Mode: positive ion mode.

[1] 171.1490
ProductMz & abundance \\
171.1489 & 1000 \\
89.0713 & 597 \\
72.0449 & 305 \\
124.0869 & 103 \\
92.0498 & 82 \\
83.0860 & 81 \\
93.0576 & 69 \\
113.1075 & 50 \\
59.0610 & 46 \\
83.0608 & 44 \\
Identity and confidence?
Likely formula C9H18N2O ([M+H]+, ion C9H19N2O+). Confidence 0.96. RT 10.5 min.
Candidates for C9H18N2O [M+H]+, with the chance of each: 3-Cyclohexyl-1,1-dimethylurea, CN(C)C(=O)NC1CCCCC1 0.16; other 0.84
Peaks: 59.0610 C2H7N2+; 72.0449 C3H6NO+ (loss of C6H13N); 83.0608 C4H7N2+ (loss of C5H12O); 83.0860 C6H11+ (loss of C3H8N2O); 89.0713 C3H9N2O+ (loss of C6H10); 92.0498 C6H6N+ (loss of C3H13NO); 93.0576 C6H7N+•; 113.1075 C6H13N2+ (loss of C3H6O); 171.1489 C9H19N2O+ (precursor)

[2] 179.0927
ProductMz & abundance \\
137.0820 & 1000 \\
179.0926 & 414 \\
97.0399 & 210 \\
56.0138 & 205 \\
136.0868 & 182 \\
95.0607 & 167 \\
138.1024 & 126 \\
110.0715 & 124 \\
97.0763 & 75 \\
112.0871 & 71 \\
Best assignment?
Ion formula C8H11N4O+; adduct and structure open. Confidence 0.97. RT 10.5 min.
Candidates for C8H10N4O [M+H]+, with the chance of each: 5-methyl-3-[(5-methylpyrazol-1-yl)methyl]-1,2,4-oxadiazole, Cc1nc(Cn2nccc2C)no1 0.15; 5-methyl-3-[(3-methylpyrazol-1-yl)methyl]-1,2,4-oxadiazole, Cc1ccn(Cc2noc(C)n2)n1 0.05; other 0.80
Peaks: 56.0138 C2H2NO+; 95.0607 C5H7N2+ (loss of C3H4N2O); 97.0399 C4H5N2O+ (loss of C4H6N2); 97.0763 C5H9N2+ (loss of C3H2N2O); 110.0715 C5H8N3+ (loss of C3H3NO); 112.0871 C5H10N3+ (loss of C3HNO); 136.0868 C7H10N3+ (loss of HNCO); 137.0820 C6H9N4+ (loss of C2H2O); 179.0926 C8H11N4O+ (precursor)

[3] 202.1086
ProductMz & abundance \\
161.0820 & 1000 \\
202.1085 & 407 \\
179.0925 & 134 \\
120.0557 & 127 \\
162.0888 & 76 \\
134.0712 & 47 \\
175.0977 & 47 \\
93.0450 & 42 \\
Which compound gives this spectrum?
Ion formula C10H12N5+; adduct and structure open. Confidence 0.99. RT 10.5 min.
Peaks: 93.0450 C5H5N2+; 120.0557 C6H6N3+ (loss of C4H6N2); 134.0712 C7H8N3+ (loss of C3H4N2); 161.0820 C8H9N4+ (loss of C2H3N); 175.0977 C9H11N4+ (loss of HCN); 202.1085 C10H12N5+ (precursor)

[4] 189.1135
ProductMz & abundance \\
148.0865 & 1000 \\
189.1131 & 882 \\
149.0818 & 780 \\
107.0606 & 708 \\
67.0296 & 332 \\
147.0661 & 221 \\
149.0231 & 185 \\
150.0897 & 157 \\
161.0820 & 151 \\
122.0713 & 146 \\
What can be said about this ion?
Ion formula C10H13N4+; adduct and structure open. Confidence 0.97. RT 10.5 min.
Peaks: 67.0296 C3H3N2+; 107.0606 C6H7N2+ (loss of C4H6N2); 122.0713 C6H8N3+ (loss of C4H5N); 147.0661 C7H7N4+ (loss of C3H6); 148.0865 C8H10N3+ (loss of C2H3N); 149.0818 C7H9N4+ (loss of C3H4); 150.0897 C7H10N4+•; 161.0820 C8H9N4+ (loss of C2H4); 189.1131 C10H13N4+ (precursor)

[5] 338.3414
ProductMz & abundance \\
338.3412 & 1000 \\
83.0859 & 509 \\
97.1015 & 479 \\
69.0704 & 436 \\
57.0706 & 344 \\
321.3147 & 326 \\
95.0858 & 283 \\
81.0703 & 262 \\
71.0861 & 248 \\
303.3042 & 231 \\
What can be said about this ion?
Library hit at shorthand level: FA 22:1 amide | C22H43NO | [M+H]+. Belongs to fatty acid amide. RT 10.5 min.
Peaks: 57.0706 C4H9+; 69.0704 C5H9+; 71.0861 C5H11+; 81.0703 C6H9+; 83.0859 C6H11+; 95.0858 C7H11+; 97.1015 C7H13+; 303.3042 C22H39+ (loss of H2O + NH3); 321.3147 C22H41O+ (loss of NH3); 338.3412 C22H44NO+ (precursor)

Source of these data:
Mass spectrometer: Q Exactive
Study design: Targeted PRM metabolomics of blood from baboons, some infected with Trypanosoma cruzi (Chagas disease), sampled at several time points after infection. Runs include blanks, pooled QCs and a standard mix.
Run type: blank
Method: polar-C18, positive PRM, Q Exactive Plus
Study: Massive UTEP BB Pos PRM 04192019
